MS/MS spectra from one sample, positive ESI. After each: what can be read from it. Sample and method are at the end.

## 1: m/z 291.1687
strong (>30%): 273.158 [C16H21N2O2+] 291.170 [C16H23N2O3+ precursor]
medium (5-30%): 58.065 [C3H8N+] 102.054 [C4H8NO2+] 138.054 [C7H8NO2+] 162.075 205.096 [C11H13N2O2+] 206.103 273.123
weak (<5%): 139.058
Likely formula C16H22N2O3 ([M+H]+, ion C16H23N2O3+). (p = 0.78). Eluted at 123 s.

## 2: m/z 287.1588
strong (>30%): 111.043 [C6H7O2+] 128.070 [C6H10NO2+] 170.080 [C8H12NO3+]
medium (5-30%): 60.044 [C2H6NO+] 82.065 [C5H8N+] 83.049 [C5H7O+] 84.044 [C4H6NO+] 98.060 [C5H8NO+] 110.059 [C6H8NO+] 118.086 [C5H12NO2+] 126.054 [C6H8NO2+] 152.070 [C8H10NO2+] 195.112 [C10H15N2O2+] 227.138 [C11H19N2O3+] 255.132 [C12H19N2O4+]
weak (<5%): 86.059 100.075 [C5H10NO+] 101.059 [C5H9O2+] 124.075 151.086 169.096 [C8H13N2O2+] 210.111
Composition C13H23N2O5+; not identified further. (p = 0.98). Eluted at 124 s.

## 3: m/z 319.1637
strong (>30%): 180.101 [C10H14NO2+] 258.147 [C16H20NO2+] 301.153 [C17H21N2O3+] 319.167 [C17H23N2O4+ precursor]
medium (5-30%): 170.080 [C8H12NO3+] 173.078 255.148 [C16H19N2O+] 287.159 301.117
weak (<5%): 110.059 [C6H8NO+] 111.044 [C6H7O2+] 118.085 [C5H12NO2+] 126.054 128.070 [C6H10NO2+] 134.096 162.090 199.134 259.107 [C14H15N2O3+]
Composition C17H23N2O4+; not identified further. (p = 0.97). Eluted at 128 s.

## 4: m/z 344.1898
strong (>30%): 89.059 [C4H9O2+] 195.122 [C8H19O5+]
medium (5-30%): 133.085 [C6H13O3+] 309.095 344.191 [C13H30NO9+ precursor]
weak (<5%): 73.028 107.070 151.096 177.111 [C8H17O4+] 263.089 281.099 309.133 327.105
Likely formula C13H26O9 ([M+NH4]+, ion C13H30NO9+). Likely class: Organooxygen compounds. (p = 0.91). Eluted at 135 s.
Ranked candidates for C13H26O9 [M+NH4]+: OCCOCCOCCOCCOC1OCC(O)C(O)C1O (in silico): 0.13; OCCOCCOCCOCCOC1OC(CO)C(O)C1O (in silico): 0.04; not listed: 0.83

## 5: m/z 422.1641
strong (>30%): 126.054 [C6H8NO2+] 127.038 [C6H7O3+] 138.054 [C7H8NO2+] 144.065 [C6H10NO3+] 168.065 [C8H10NO3+] 186.075 [C8H12NO4+] 187.059 [C8H11O5+] 204.085 [C8H14NO5+]
medium (5-30%): 60.044 [C2H6NO+] 72.989 84.044 [C4H6NO+] 85.028 [C4H5O2+] 96.044 [C5H6NO+] 97.028 [C5H5O2+] 98.060 [C5H8NO+] 99.043 [C5H7O2+] 108.044 [C6H6NO+] 111.044 [C6H7O2+] 117.054 [C5H9O3+] 141.054 [C7H9O3+] 155.033 [C7H7O4+] 157.049 [C7H9O4+] 159.064 [C7H11O4+] 169.049 [C8H9O4+] 299.104 404.139 405.121
weak (<5%): 71.049 [C4H7O+] 75.044 [C3H7O2+] 84.080 101.059 109.028 129.054 201.074 [C9H13O5+]
Composition C17H28NO11+; not identified further. (p = 1.00). Eluted at 136 s.

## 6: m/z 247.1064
strong (>30%): 229.096 [C13H13N2O2+] 247.106 [C13H15N2O3+ precursor]
weak (<5%): 86.096 97.028 174.078 201.103 203.117 [C12H15N2O+] 229.129
Composition C13H15N2O3+; not identified further. (p = 1.00). Eluted at 136 s.

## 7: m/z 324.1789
strong (>30%): 324.179 [C17H26NO5+ precursor]
medium (5-30%): 192.137 [C12H18NO+] 306.096 307.127
weak (<5%): 70.065 [C4H8N+] 85.028 [C4H5O2+] 86.096 [C5H12N+] 99.043 [C5H7O2+] 102.054 [C4H8NO2+] 110.096 [C7H12N+] 111.043 [C6H7O2+] 116.070 [C5H10NO2+] 120.080 [C8H10N+] 127.038 [C6H7O3+] 169.048 [C8H9O4+] 218.080 221.127 232.094 234.111 [C13H16NO3+] 239.053 246.075 246.111 250.142 260.089 260.127 [C15H18NO3+] 262.106 [C14H16NO4+] 264.082 264.124 278.101 279.132 288.081 292.078 292.134 296.112 306.135 306.168 [C17H24NO4+]
Composition C17H26NO5+; not identified further. This ion alone may not settle the call. (p = 0.90). Eluted at 149 s.

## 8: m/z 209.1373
strong (>30%): 89.059 [C4H9O2+]
medium (5-30%): 59.049 [C3H7O+] 103.075 [C5H11O2+] 107.070 [C4H11O3+] 133.085 [C6H13O3+] 151.096 [C6H15O4+] 168.064 191.081 191.116 192.100
weak (<5%): 135.080 149.059 149.095
Likely formula C9H20O5 ([M+H]+, ion C9H21O5+). (p = 0.98). Eluted at 150 s.
Ranked candidates for C9H20O5 [M+H]+: 2-[2-[2-(2-hydroxyethoxy)ethoxy]ethoxy]propan-1-ol, CC(CO)OCCOCCOCCO (in silico): 0.05; 1-[2-[2-(2-hydroxyethoxy)ethoxy]ethoxy]propan-1-ol, CCC(O)OCCOCCOCCO: 0.05; 3-[2-[2-(2-hydroxyethoxy)ethoxy]ethoxy]propan-1-ol, OCCCOCCOCCOCCO (in silico): 0.03; not listed: 0.87

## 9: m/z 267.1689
strong (>30%): 124.075 [C7H10NO+] 267.170 [C14H23N2O3+ precursor]
medium (5-30%): 190.122 [C12H16NO+] 222.148 [C13H20NO2+] 235.107 235.143 [C13H19N2O2+] 249.122 250.106
weak (<5%): 96.080 [C6H10N+] 101.059 103.038 [C4H7O3+] 107.085 111.043 [C6H7O2+] 112.075 [C6H10NO+] 136.075 138.091 [C8H12NO+] 144.101 [C7H14NO2+] 147.080 167.081 [C8H11N2O2+] 179.117 [C10H15N2O+] 180.101 [C10H14NO2+] 190.085 193.098 204.101 [C12H14NO2+] 206.116 [C12H16NO2+] 207.076 207.113 207.148 [C12H19N2O+] 208.096 221.128 [C12H17N2O2+] 222.115 223.142 [C12H19N2O2+] 232.096 239.103 249.086 249.159
Composition C14H23N2O3+; not identified further. (p = 0.97). Eluted at 150 s.

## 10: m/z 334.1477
strong (>30%): 83.049 [C5H7O+] 86.059 111.043 [C6H7O2+] 125.059 [C7H9O2+] 128.070 142.085 184.096 [C9H14NO3+] 202.106 [C9H16NO4+]
medium (5-30%): 60.044 70.065 85.028 [C4H5O2+] 98.059 110.059 112.075 113.059 [C6H9O2+] 114.091 124.075 126.054 143.069 [C7H11O3+] 152.070 [C8H10NO2+] 158.059 [C10H8NO+] 170.080 [C8H12NO3+] 188.091 [C8H14NO4+] 253.105 [C13H17O5+] 271.079 [C12H15O7+] 281.100 [C14H17O6+] 289.116 299.109 316.131 316.162 317.114
weak (<5%): 97.065 [C6H9O+] 138.054 176.143 290.208 317.150
Composition C14H24NO8+; not identified further. (p = 0.91). Eluted at 151 s.

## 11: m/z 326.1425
strong (>30%): 70.065 75.044 [C3H7O2+] 101.059 [C5H9O2+] 127.038 [C6H7O3+] 139.038 [C7H7O3+] 155.033 [C7H7O4+] 167.033 [C8H7O4+] 171.065 [C8H11O4+] 181.048 [C9H9O4+] 185.044 190.158 199.059 [C9H11O5+] 209.043 [C10H9O5+] 227.053 [C10H11O6+] 241.069 [C11H13O6+] 245.064 [C10H13O7+] 259.080 [C11H15O7+] 262.105 266.138 280.117 290.101 308.112 308.147 308.180 309.143
medium (5-30%): 84.080 95.049 [C6H7O+] 99.043 [C5H7O2+] 111.043 [C6H7O2+] 115.039 [C5H7O3+] 153.054 [C8H9O3+] 213.075 [C10H13O5+] 213.122 280.186 294.094 309.105
Composition C12H24NO9+; not identified further. (p = 0.97). Eluted at 154 s.

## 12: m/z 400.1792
strong (>30%): 87.044 [C4H7O2+] 99.043 [C5H7O2+] 111.043 [C6H7O2+] 127.038 [C6H7O3+] 155.033 [C7H7O4+] 187.059 [C8H11O5+] 365.122
medium (5-30%): 69.033 [C4H5O+] 75.044 [C3H7O2+] 83.049 [C5H7O+] 85.028 [C4H5O2+] 97.028 [C5H5O2+] 101.059 [C5H9O2+] 113.023 [C5H5O3+] 115.075 [C6H11O2+] 125.059 [C7H9O2+] 129.054 [C6H9O3+] 141.054 [C7H9O3+] 143.070 [C7H11O3+] 145.049 [C6H9O4+] 161.080 [C7H13O4+] 169.049 [C8H9O4+] 173.044 [C7H9O5+] 205.069 [C8H13O6+] 269.064 [C12H13O7+] 301.104 319.080 319.115 337.090 337.123 347.074 347.111 365.084 382.154 383.095 383.136
Likely formula C15H26O11 ([M+NH4]+, ion C15H30NO11+). Likely class: Organooxygen compounds. (p = 0.97). Eluted at 155 s.

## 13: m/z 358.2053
strong (>30%): 89.059 [C4H9O2+] 195.122 [C8H19O5+]
medium (5-30%): 75.044 [C3H7O2+] 133.085 [C6H13O3+] 259.095 277.106 295.116 305.100 322.091 323.111 340.099 341.122
weak (<5%): 70.065 72.080 86.096 116.070 151.096 [C6H15O4+] 172.096 [C8H14NO3+] 177.111 222.111 266.101 280.080 295.080 323.074 340.138 340.169 341.083
Likely formula C14H28O9 ([M+NH4]+, ion C14H32NO9+). (p = 0.95). Eluted at 157 s.

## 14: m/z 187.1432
strong (>30%): 170.117 [C9H16NO2+]
medium (5-30%): 83.085 [C6H11+] 97.101 [C7H13+] 107.085 [C8H11+] 124.111 [C8H14N+] 125.095 [C8H13O+] 135.080 142.122 [C8H16NO+] 152.106 [C9H14NO+] 153.090
weak (<5%): 67.054 171.120 187.143 [C9H19N2O2+ precursor]
Composition C9H19N2O2+; not identified further. (p = 1.00). Eluted at 164 s.
Ranked candidates for C9H18N2O2 [M+H]+: nonanediamide, NC(=O)CCCCCCCC(N)=O: 0.37; not listed: 0.63

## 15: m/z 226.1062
strong (>30%): 62.060 [C2H8NO+] 137.059 [C8H9O2+] 208.096 [C11H14NO3+] 226.106 [C11H16NO4+ precursor]
medium (5-30%): 60.044 [C2H6NO+] 166.085 [C9H12NO2+] 180.101 [C10H14NO2+] 194.044 209.080 [C11H13O4+]
weak (<5%): 72.080 81.070 93.069 109.064 110.096 124.075 135.080 138.090 138.127 [C9H16N+] 165.054 [C9H9O3+] 166.048 166.122 181.084 191.070 194.080 [C10H12NO3+] 208.133 208.167
Likely formula C11H15NO4 ([M+H]+, ion C11H16NO4+). (p = 0.98). Eluted at 178 s.

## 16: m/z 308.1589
strong (>30%): 120.080 [C8H10N+] 144.065 [C6H10NO3+] 161.091 [C6H13N2O3+]
medium (5-30%): 84.044 [C4H6NO+] 86.059 [C4H8NO+] 113.059 [C6H9O2+] 115.038 [C5H7O3+] 122.059 [C7H8NO+] 124.075 [C7H10NO+] 152.070 [C8H10NO2+] 191.117 [C11H15N2O+] 230.079 [C13H12NO3+] 248.089 262.105 [C14H16NO4+] 264.194 274.105 290.102 290.138 290.174 291.132 [C15H19N2O4+]
weak (<5%): 114.063 116.070 145.100 154.086 [C8H12NO2+] 165.101 [C9H13N2O+] 166.085 [C9H12NO2+] 202.122 219.112 [C12H15N2O2+] 220.132 [C13H18NO2+] 230.117 234.111 234.147 272.163 276.086 276.141 291.097
Likely formula C15H21N3O4 ([M+H]+, ion C15H22N3O4+). (p = 0.97). Eluted at 181 s.

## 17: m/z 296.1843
strong (>30%): 149.095 [C10H13O+] 165.090 [C10H13O2+] 250.142 [C14H20NO3+] 296.184 [C16H26NO4+ precursor]
medium (5-30%): 74.023 [C2H4NO2+] 83.049 [C5H7O+] 99.043 [C5H7O2+] 105.069 [C8H9+] 111.043 [C6H7O2+] 132.080 [C9H10N+] 133.064 [C9H9O+] 160.075 [C10H10NO+] 178.085 [C10H12NO2+] 190.122 [C12H16NO+] 191.106 [C12H15O2+] 192.101 [C11H14NO2+] 208.132 [C12H18NO2+] 223.132 [C13H19O3+] 229.069 232.131 [C14H18NO2+] 238.106 [C12H16NO4+] 254.137 [C13H20NO4+] 278.138
weak (<5%): 80.049 [C5H6N+] 107.085 [C8H11+] 111.080 [C7H11O+] 161.095 [C11H13O+] 172.111 176.106 [C11H14NO+] 186.076 [C8H12NO4+] 206.080 218.117 [C13H16NO2+] 222.110 [C12H16NO3+] 250.106 278.102 278.174 [C16H24NO3+]
Composition C16H26NO4+; not identified further. (p = 1.00). Eluted at 181 s.

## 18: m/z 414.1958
strong (>30%): 169.049 [C8H9O4+] 187.059 [C8H11O5+]
medium (5-30%): 83.049 [C5H7O+] 85.028 [C4H5O2+] 87.044 [C4H7O2+] 99.043 [C5H7O2+] 111.043 [C6H7O2+] 125.059 [C7H9O2+] 127.038 [C6H7O3+] 141.054 [C7H9O3+] 143.070 [C7H11O3+] 145.049 [C6H9O4+] 155.033 [C7H7O4+] 173.044 [C7H9O5+] 205.070 [C8H13O6+] 315.120 333.102 333.128 351.105 361.087 361.127 379.100 379.138 397.111 397.156
weak (<5%): 71.049 75.044 129.054 201.075 273.111 287.125 301.106 305.100 343.115 351.143 396.126
Likely formula C16H28O11 ([M+NH4]+, ion C16H32NO11+). (p = 0.95). Eluted at 184 s.

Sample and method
Source given for the study: environmental samples
Material: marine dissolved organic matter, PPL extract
Method: laboratory 30
Extract: PPL solid-phase extraction
Study: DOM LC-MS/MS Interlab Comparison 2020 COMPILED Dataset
